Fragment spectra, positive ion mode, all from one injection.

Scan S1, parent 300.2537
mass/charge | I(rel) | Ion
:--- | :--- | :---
81.0700 | 6 | C6H9+
95.0859 | 7 | C7H11+
109.1014 | 6 | C8H13+
135.1171 | 4 | C10H15+
191.1796 | 7 | C14H23+
209.1898 | 11 | C14H25O+
226.2170 | 100 | C14H28NO+
246.2297 | 5 | 
282.2429 | 21 | C17H32NO2+
Result: C17H34NO3+; most likely C17H33NO3 as [M+H]+. No structure assigned. Confidence 0.79. It comes off at 624 s.
Possible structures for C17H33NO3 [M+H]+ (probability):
  CCC(=O)NCCCCCCCCCCCCCC(=O)O (in silico), p=0.13
  none of these, p=0.87

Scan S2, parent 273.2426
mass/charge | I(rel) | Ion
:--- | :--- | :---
57.0704 | 81 | C4H9+
69.0703 | 69 | C5H9+
71.0859 | 55 | C5H11+
81.0701 | 60 | C6H9+
83.0857 | 71 | C6H11+
85.1014 | 34 | C6H13+
95.0856 | 59 | C7H11+
97.0650 | 33 | C6H9O+
97.1013 | 65 | C7H13+
107.0856 | 39 | C8H11+
109.1013 | 37 | C8H13+
121.1012 | 55 | C9H13+
135.1169 | 66 | C10H15+
139.1118 | 31 | C9H15O+
149.1327 | 60 | C11H17+
163.1481 | 38 | 
219.2110 | 100 | C16H27+
237.2216 | 59 | C16H29O+
Result: C16H33O3+; most likely C16H32O3 as [M+H]+. No structure assigned. Confidence 0.99. It comes off at 673 s.

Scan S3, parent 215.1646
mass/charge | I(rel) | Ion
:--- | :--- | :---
55.0548 | 4 | C4H7+
57.0704 | 8 | C4H9+
67.0547 | 5 | C5H7+
69.0703 | 5 | C5H9+
71.0495 | 12 | C4H7O+
81.0702 | 14 | C6H9+
83.0858 | 12 | C6H11+
95.0857 | 26 | C7H11+
97.1013 | 7 | C7H13+
109.1016 | 15 | C8H13+
123.1170 | 5 | C9H15+
127.1120 | 4 | C8H15O+
161.1332 | 10 | C12H17+
169.1589 | 100 | C11H21O+
179.1433 | 4 | C12H19O+
197.1538 | 19 | C12H21O2+
Result: C12H23O3+; most likely C12H22O3 as [M+H]+. No structure assigned. Confidence 0.99. It comes off at 591 s.
Possible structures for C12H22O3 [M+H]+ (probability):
  5-oxododecanoic Acid, CCCCCCCC(=O)CCCC(=O)O, p=0.41
  none of these, p=0.59

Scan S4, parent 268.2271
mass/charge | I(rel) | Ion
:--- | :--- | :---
57.0704 | 35 | C4H9+
69.0702 | 52 | C5H9+
71.0858 | 27 | C5H11+
81.0700 | 29 | C6H9+
83.0856 | 34 | C6H11+
95.0855 | 38 | C7H11+
97.0648 | 20 | C6H9O+
97.1012 | 32 | C7H13+
107.0855 | 21 | C8H11+
109.1012 | 31 | C8H13+
121.1011 | 36 | C9H13+
125.0961 | 19 | C8H13O+
135.1167 | 51 | C10H15+
139.1116 | 21 | C9H15O+
149.1325 | 21 | C11H17+
191.1793 | 100 | C14H23+
209.1899 | 76 | C14H25O+
227.2005 | 31 | C14H27O2+
Result: Ion formula C16H30NO2+; adduct and structure open. Another ion of the same compound would help confirm this. Confidence 0.98. It comes off at 639 s.

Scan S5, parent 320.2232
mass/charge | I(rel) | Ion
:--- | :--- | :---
67.0547 | 6 | C5H7+
71.0860 | 6 | C5H11+
81.0702 | 13 | C6H9+
83.0857 | 5 | 
95.0857 | 21 | C7H11+
97.1014 | 7 | C7H13+
109.1014 | 8 | C8H13+
120.0810 | 100 | C8H10N+ phenylalanine immonium
123.1167 | 5 | C9H15+
137.1330 | 5 | C10H17+
165.1280 | 5 | C11H17O+
166.0866 | 81 | C9H12NO2+
243.2109 | 18 | C18H27+
261.2212 | 19 | C18H29O+
279.1935 | 19 | 
279.2310 | 10 | 
279.2542 | 7 | 
320.2276 | 44 | 
Result: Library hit: Phe-C10:0; C19H29NO3; [M+H]+; C(CCCCCCC)CC(=O)NC(Cc1ccccc1)C(=O)O. It comes off at 657 s.

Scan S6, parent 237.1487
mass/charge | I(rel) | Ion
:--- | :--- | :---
67.0546 | 4 | C5H7+
71.0859 | 6 | C5H11+
79.0544 | 6 | C6H7+
93.0701 | 5 | C7H9+
95.0493 | 4 | C6H7O+
95.0857 | 6 | C7H11+
121.0648 | 7 | C8H9O+
151.1117 | 7 | C10H15O+
154.9671 | 5 | 
172.9777 | 13 | 
177.1276 | 100 | C12H17O+
191.1431 | 6 | C13H19O+
219.1389 | 4 | C14H19O2+
237.1488 | 37 | precursor
Result: Ion formula C14H21O3+; adduct and structure open. Confidence 1.00. It comes off at 635 s.

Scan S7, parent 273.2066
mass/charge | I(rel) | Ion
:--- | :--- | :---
69.0703 | 44 | C5H9+
81.0702 | 88 | C6H9+
93.0700 | 63 | C7H9+
95.0857 | 65 | C7H11+
99.0443 | 33 | C5H7O2+
101.0599 | 64 | C5H9O2+
107.0857 | 56 | C8H11+
109.1013 | 37 | C8H13+
111.0442 | 34 | C6H7O2+
113.0599 | 58 | C6H9O2+
121.1013 | 100 | C9H13+
129.0548 | 58 | C6H9O3+
135.1169 | 40 | C10H15+
163.1483 | 57 | C12H19+
177.1641 | 98 | C13H21+
187.1485 | 55 | C14H19+
205.1590 | 74 | C14H21O+
223.1698 | 50 | C14H23O2+
Result: Ion formula C15H29O4+; adduct and structure open. Another ion of the same compound would help confirm this. Confidence 0.98. It comes off at 587 s.

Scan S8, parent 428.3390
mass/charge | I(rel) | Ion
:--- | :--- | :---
57.0704 | 19 | C4H9+
89.0598 | 37 | 
90.0631 | 4 | 
121.0650 | 32 | C8H9O+
133.0862 | 18 | 
147.0803 | 5 | C10H11O+
165.0911 | 30 | C10H13O2+
166.0949 | 6 | 
209.1172 | 6 | C12H17O3+
234.1933 | 4 | 
271.1542 | 100 | C14H23O5+
278.2216 | 4 | 
315.1812 | 6 | 
316.1844 | 8 | 
383.2799 | 27 | C22H39O5+
428.3378 | 70 | precursor
Result: C24H46NO5+; most likely C24H42O5 as [M+NH4]+. No structure assigned. Confidence 0.96. It comes off at 669 s.
Possible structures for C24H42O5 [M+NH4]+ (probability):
  CCOCCOCCOCCOCCOc1ccc(C(C)(C)CC(C)(C)C)cc1, p=0.30
  none of these, p=0.70

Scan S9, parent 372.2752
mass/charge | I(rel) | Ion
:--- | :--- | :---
57.0705 | 31 | C4H9+
67.0546 | 24 | C5H7+
71.0860 | 47 | C5H11+
74.0968 | 29 | C4H12N+
76.0396 | 69 | C2H6NO2+
81.0702 | 47 | C6H9+
93.0701 | 26 | C7H9+
95.0859 | 44 | C7H11+
107.0857 | 32 | C8H11+
121.1013 | 55 | C9H13+
141.1276 | 24 | C9H17O+
149.0959 | 26 | C10H13O+
155.1437 | 31 | C10H19O+
243.2116 | 47 | C18H27+
261.2221 | 100 | C18H29O+
279.2326 | 76 | C18H31O2+
336.2536 | 35 | C20H34NO3+
354.2646 | 78 | C20H36NO4+
Result: C20H38NO5+; most likely C20H37NO5 as [M+H]+. No structure assigned. Confidence 0.98. It comes off at 622 s.
Possible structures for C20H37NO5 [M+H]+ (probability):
  CCCCCCCCC(O)C1CCC(CCCCC(=O)NCC(=O)O)O1 (in silico), p=0.13
  none of these, p=0.87

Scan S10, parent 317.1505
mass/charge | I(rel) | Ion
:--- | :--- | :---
57.0704 | 21 | 
85.0649 | 14 | 
130.0653 | 100 | C9H8N+
132.0811 | 4 | C9H10N+
146.0601 | 19 | C9H8NO+
159.0920 | 68 | C10H11N2+
170.0603 | 8 | C11H8NO+
187.0871 | 10 | C11H11N2O+
188.0708 | 94 | C11H10NO2+
205.0976 | 19 | C11H13N2O2+
243.1504 | 5 | 
253.1338 | 22 | C16H17N2O+
271.1446 | 41 | C16H19N2O2+
299.1397 | 9 | C17H19N2O3+
Result: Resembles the [M+H]+ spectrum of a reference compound (CCC(=O)NC(Cc1c[nH]c2ccccc12)C(=O)O, m/z 261.1234); the precursor differs by +C3H4O. Ion C17H21N2O4+, neutral C17H20N2O4. The scaffold is a hypothesis. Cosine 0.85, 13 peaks. It comes off at 546 s.

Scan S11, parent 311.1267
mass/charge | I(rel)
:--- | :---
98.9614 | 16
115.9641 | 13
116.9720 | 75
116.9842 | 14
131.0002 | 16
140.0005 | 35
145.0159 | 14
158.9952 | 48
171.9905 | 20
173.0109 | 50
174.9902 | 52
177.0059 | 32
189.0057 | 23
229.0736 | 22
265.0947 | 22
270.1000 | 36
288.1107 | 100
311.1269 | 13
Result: No annotation. It comes off at 641 s.

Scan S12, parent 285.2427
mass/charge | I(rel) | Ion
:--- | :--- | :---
55.0548 | 19 | C4H7+
57.0341 | 10 | C3H5O+
57.0705 | 17 | C4H9+
67.0547 | 33 | C5H7+
69.0703 | 42 | C5H9+
71.0495 | 12 | C4H7O+
71.0860 | 10 | C5H11+
81.0702 | 75 | C6H9+
83.0858 | 49 | C6H11+
95.0857 | 100 | C7H11+
97.1014 | 47 | C7H13+
109.1014 | 54 | C8H13+
111.1169 | 21 | C8H15+
123.1170 | 23 | C9H15+
137.1324 | 9 | C10H17+
231.2112 | 9 | C17H27+
249.2217 | 11 | C17H29O+
285.2425 | 24 | precursor
Result: Ion formula C17H33O3+; adduct and structure open. Confidence 1.00. It comes off at 677 s.

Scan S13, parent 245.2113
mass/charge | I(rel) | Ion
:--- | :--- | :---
57.0704 | 42 | C4H9+
69.0703 | 69 | C5H9+
71.0859 | 29 | C5H11+
81.0701 | 37 | C6H9+
83.0857 | 41 | C6H11+
93.0700 | 24 | C7H9+
95.0856 | 47 | C7H11+
97.0649 | 25 | C6H9O+
97.1013 | 37 | C7H13+
107.0856 | 30 | C8H11+
109.1013 | 37 | C8H13+
111.1169 | 20 | C8H15+
121.1013 | 45 | C9H13+
135.1169 | 63 | 
139.1119 | 21 | 
149.1326 | 26 | C11H17+
191.1795 | 100 | C14H23+
209.1902 | 59 | C14H25O+
Result: C14H29O3+; most likely C14H28O3 as [M+H]+. No structure assigned. Class: Fatty Acyls. Confidence 0.98. It comes off at 639 s.
Possible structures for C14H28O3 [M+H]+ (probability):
  14-hydroxytetradecanoate, O=C(O)CCCCCCCCCCCCCO, p=0.18
  hydroxytetradecanoate, CCCCCCCCCCCC(O)CC(=O)O, p=0.06
  none of these, p=0.76

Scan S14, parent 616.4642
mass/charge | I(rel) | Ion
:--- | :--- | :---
57.0704 | 13 | C4H9+
71.0859 | 16 | C5H11+
85.1014 | 18 | C6H13+
87.0443 | 8 | C4H7O2+
89.0599 | 100 | C4H9O2+
133.0861 | 56 | C6H13O3+
177.1124 | 15 | C8H17O4+
Result: C30H66NO11+; most likely C30H62O11 as [M+NH4]+. No structure assigned. Class: Organooxygen compounds. Confidence 0.99. It comes off at 656 s.
Possible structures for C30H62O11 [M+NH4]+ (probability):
  CCCCCCCCCCOCCOCCOCCOCCOCCOCCOCCOCCOCCOCCO, p=0.46
  none of these, p=0.54

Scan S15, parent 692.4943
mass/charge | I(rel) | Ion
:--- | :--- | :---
57.0705 | 41 | C4H9+
87.0443 | 25 | C4H7O2+
89.0599 | 100 | C4H9O2+
121.0650 | 20 | C8H9O+
131.0706 | 9 | C6H11O3+
133.0862 | 71 | C6H13O3+
147.0807 | 13 | C10H11O+
149.0964 | 5 | C10H13O+
163.1117 | 4 | C11H15O+
165.0914 | 11 | C10H13O2+
175.0967 | 4 | C8H15O4+
177.1125 | 20 | C8H17O4+
191.1071 | 4 | C12H15O2+
233.1904 | 23 | C16H25O+
277.2167 | 35 | C18H29O2+
321.2430 | 5 | C20H33O3+
692.4934 | 5 | precursor
Result: Best formula C36H66O11 as [M+NH4]+; not identified further. It comes off at 665 s.

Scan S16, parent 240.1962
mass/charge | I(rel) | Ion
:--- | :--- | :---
55.0548 | 14 | C4H7+
57.0705 | 13 | C4H9+
69.0703 | 16 | C5H9+
71.0859 | 9 | C5H11+
81.0702 | 26 | C6H9+
83.0858 | 33 | C6H11+
93.0700 | 12 | C7H9+
95.0857 | 14 | C7H11+
97.0650 | 13 | C6H9O+
97.1013 | 27 | C7H13+
107.0857 | 26 | C8H11+
111.0806 | 12 | C7H11O+
121.1013 | 18 | C9H13+
125.0963 | 12 | C8H13O+
135.1169 | 8 | C10H15+
163.1483 | 100 | C12H19+
181.1589 | 70 | C12H21O+
199.1694 | 28 | C12H23O2+
Result: Ion formula probably C14H26NO2+. Confidence 0.67. It comes off at 556 s.

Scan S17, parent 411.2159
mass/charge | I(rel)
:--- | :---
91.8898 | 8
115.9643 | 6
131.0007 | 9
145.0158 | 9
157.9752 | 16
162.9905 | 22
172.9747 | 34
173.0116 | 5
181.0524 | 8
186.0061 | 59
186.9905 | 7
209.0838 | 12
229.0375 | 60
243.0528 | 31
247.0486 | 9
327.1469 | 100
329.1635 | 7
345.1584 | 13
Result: No confident match or formula. It comes off at 675 s.

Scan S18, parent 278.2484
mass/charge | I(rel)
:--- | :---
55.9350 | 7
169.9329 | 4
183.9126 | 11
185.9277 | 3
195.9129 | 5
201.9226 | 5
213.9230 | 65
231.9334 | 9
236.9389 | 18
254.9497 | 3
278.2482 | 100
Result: Not annotated. It comes off at 560 s.

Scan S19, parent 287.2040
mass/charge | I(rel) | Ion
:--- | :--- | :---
55.0548 | 13 | C4H7+
57.0703 | 6 | C4H9+
61.0112 | 9 | C2H5S+
62.9822 | 5 | 
65.0061 | 4 | CH5OS+
67.0548 | 7 | C5H7+
69.0703 | 28 | C5H9+
81.0703 | 12 | C6H9+
83.0859 | 23 | C6H11+
95.0857 | 10 | C7H11+
97.1013 | 16 | C7H13+
109.1014 | 7 | C8H13+
111.1171 | 5 | C8H15+
121.1014 | 8 | C9H13+
123.1167 | 5 | C9H15+
147.1170 | 4 | C11H15+
259.2100 | 4 | C15H31OS+
287.2043 | 100 | precursor
Result: Precursor ion composition C16H31O2S+; no structure assigned. It comes off at 608 s.

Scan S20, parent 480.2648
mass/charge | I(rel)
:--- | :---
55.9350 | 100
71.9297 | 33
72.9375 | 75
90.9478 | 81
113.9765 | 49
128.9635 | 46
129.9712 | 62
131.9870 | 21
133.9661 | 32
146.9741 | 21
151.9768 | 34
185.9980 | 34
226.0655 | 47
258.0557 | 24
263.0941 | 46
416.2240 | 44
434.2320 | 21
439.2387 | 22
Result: Not annotated. It comes off at 642 s.

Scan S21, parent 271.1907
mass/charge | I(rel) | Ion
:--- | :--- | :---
57.0705 | 33 | C4H9+
67.0547 | 4 | C5H7+
69.0704 | 6 | C5H9+
71.0495 | 18 | C4H7O+
71.0859 | 100 | C5H11+
81.0701 | 6 | C6H9+
83.0859 | 5 | C6H11+
95.0856 | 8 | C7H11+
97.1016 | 5 | C7H13+
99.0806 | 65 | C6H11O+
109.1014 | 10 | C8H13+
127.1117 | 13 | C8H15O+
217.1953 | 5 | 
235.2060 | 4 | 
271.1907 | 47 | precursor
Result: Ion formula C15H27O4+; adduct and structure open. Confidence 0.98. It comes off at 649 s.

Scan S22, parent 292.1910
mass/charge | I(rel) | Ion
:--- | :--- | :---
57.0705 | 12 | C4H9+
120.0810 | 100 | C8H10N+ phenylalanine immonium
166.0866 | 79 | C9H12NO2+
Result: [M+H]+, C17H25NO3, CCCCCCCC(=O)NC(Cc1ccccc1)C(=O)O, Phe-C8:0 [level 2]. It comes off at 607 s.

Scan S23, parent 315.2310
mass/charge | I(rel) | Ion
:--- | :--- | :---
81.0702 | 9 | C6H9+
85.0649 | 4 | C5H9O+
95.0856 | 9 | C7H11+
97.0650 | 91 | C6H9O+
109.0650 | 67 | C7H9O+
109.1014 | 6 | 
121.1013 | 8 | C9H13+
123.0806 | 5 | C8H11O+
135.1169 | 5 | C10H15+
279.2356 | 9 | 
297.2198 | 12 | 
315.2324 | 100 | precursor
Result: [M+H]+, C21H30O2, CC(=O)C1CCC2C3CCC4=CC(=O)CCC4(C)C3CCC12C, progesterone [level 2] The spectrum does not separate it from CC(=O)C1CCC2C3CC=C4CC(=O)CCC4(C)C3CCC12C. It comes off at 648 s.

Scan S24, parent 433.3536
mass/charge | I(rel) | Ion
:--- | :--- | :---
55.0548 | 9 | C4H7+
57.0705 | 9 | C4H9+
69.0703 | 9 | C5H9+
71.0860 | 8 | C5H11+
81.0702 | 16 | C6H9+
83.0858 | 18 | C6H11+
85.1014 | 6 | C6H13+
95.0857 | 8 | C7H11+
97.0649 | 10 | C6H9O+
97.1015 | 12 | C7H13+
107.0857 | 16 | C8H11+
111.0807 | 7 | C7H11O+
121.1015 | 12 | C9H13+
123.1168 | 5 | C9H15+
125.0964 | 5 | C8H13O+
163.1485 | 98 | C12H19+
181.1590 | 92 | C12H21O+
199.1696 | 100 | C12H23O2+
Result: Ion formula C24H49O6+; adduct and structure open. Confidence 0.97. It comes off at 558 s.

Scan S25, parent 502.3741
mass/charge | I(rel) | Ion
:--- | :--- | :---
57.0704 | 19 | C4H9+
71.0859 | 36 | C5H11+
85.1014 | 23 | C6H13+
87.0441 | 8 | C4H7O2+
89.0599 | 100 | 
93.0701 | 5 | C7H9+
121.0649 | 47 | C8H9O+
133.0860 | 60 | 
147.0804 | 9 | C10H11O+
149.0958 | 6 | C10H13O+
165.0912 | 30 | C10H13O2+
177.1124 | 15 | 
209.1176 | 12 | C12H17O3+
247.2057 | 22 | C17H27O+
271.1555 | 5 | 
291.2320 | 27 | 
359.2068 | 39 | C18H31O7+
485.3466 | 15 | C27H49O7+
Result: Ion formula C27H52NO7+; adduct and structure open. Confidence 1.00. It comes off at 683 s.

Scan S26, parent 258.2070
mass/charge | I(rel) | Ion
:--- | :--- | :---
57.0705 | 23 | C4H9+
86.0966 | 100 | C5H12N+
109.1017 | 4 | C8H13+
127.1118 | 8 | C8H15O+
132.1021 | 85 | C6H14NO2+
Result: Neutral formula C14H27NO3 ([M+H]+); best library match Leu-C8:0, SMILES CCCCCCCC(=O)NC(CC(C)C)C(=O)O. Stereochemistry is not determined. It comes off at 592 s.

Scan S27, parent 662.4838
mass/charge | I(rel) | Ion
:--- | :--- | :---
57.0704 | 13 | C4H9+
59.0497 | 4 | 
71.0859 | 30 | C5H11+
85.1014 | 18 | C6H13+
87.0442 | 19 | C4H7O2+
89.0599 | 100 | 
121.0649 | 17 | C8H9O+
131.0704 | 6 | C6H11O3+
133.0861 | 74 | 
147.0806 | 10 | C10H11O+
149.0963 | 4 | C10H13O+
165.0912 | 10 | C10H13O2+
177.1125 | 17 | 
209.1174 | 5 | C12H17O3+
247.2060 | 19 | C17H27O+
291.2321 | 30 | C19H31O2+
335.2568 | 6 | 
662.4838 | 4 | precursor
Result: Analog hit: Nonoxynol-9 | CCCCCCCCCc1ccc(OCCOCCOCCOCCOCCOCCOCCOCCOCCO)cc1 | [M+NH4]+ | delta +28.0313 | +C2H4. Formula C35H64O10, [M+NH4]+. It comes off at 680 s.

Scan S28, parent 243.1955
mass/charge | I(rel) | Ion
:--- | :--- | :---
67.0546 | 15 | C5H7+
69.0703 | 16 | C5H9+
71.0859 | 100 | C5H11+
81.0702 | 27 | C6H9+
83.0858 | 21 | C6H11+
93.0699 | 11 | C7H9+
95.0857 | 40 | C7H11+
97.1012 | 26 | C7H13+
99.0805 | 89 | C6H11O+
109.1013 | 41 | C8H13+
119.0857 | 11 | C9H11+
123.1170 | 24 | C9H15+
133.1013 | 15 | C10H13+
179.1797 | 14 | C13H23+
189.1640 | 39 | C14H21+
207.1745 | 20 | C14H23O+
225.1851 | 15 | C14H25O2+
243.1954 | 41 | precursor
Result: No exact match. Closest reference: FA 18:2;O ([M+H]+ 297.2424), shifted by -54.0470 (-C4H6). Likely C14H26O3, observed as [M+H]+. The link is tentative. It comes off at 629 s.

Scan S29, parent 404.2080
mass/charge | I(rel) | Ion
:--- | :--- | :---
69.0339 | 12 | C4H5O+
74.0969 | 8 | 
93.0704 | 6 | C7H9+
105.0701 | 100 | C8H9+
121.0650 | 45 | C8H9O+
129.0554 | 6 | C6H9O3+
147.0653 | 8 | C6H11O4+
Result: C22H30NO6+; most likely C22H26O6 as [M+NH4]+. No structure assigned. Confidence 0.97. It comes off at 567 s.
Possible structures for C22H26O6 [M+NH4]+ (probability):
  Cc1ccc(C2OC3COC(c4ccc(C)cc4)OC3C(C(O)CO)O2)cc1, p=0.47
  Cc1ccc(C2OCC(C(O)C(O)C3COC(c4ccc(C)cc4)O3)O2)cc1, p=0.09
  Cc1ccccc1C1OC2COC(c3ccccc3C)OC2C(C(O)CO)O1, p=0.04
  Cc1ccc(C2OCC(C3OC(c4ccc(C)cc4)OC3C(O)CO)O2)cc1, p=0.03
  none of these, p=0.37

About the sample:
Acquired on: Q Exactive
Sample metadata: material: Cheese; method: reverse phase C18, positive ESI, Q Exactive; extract: methanol-water 1:1
Study: Burger ingredients common human diet
Tags: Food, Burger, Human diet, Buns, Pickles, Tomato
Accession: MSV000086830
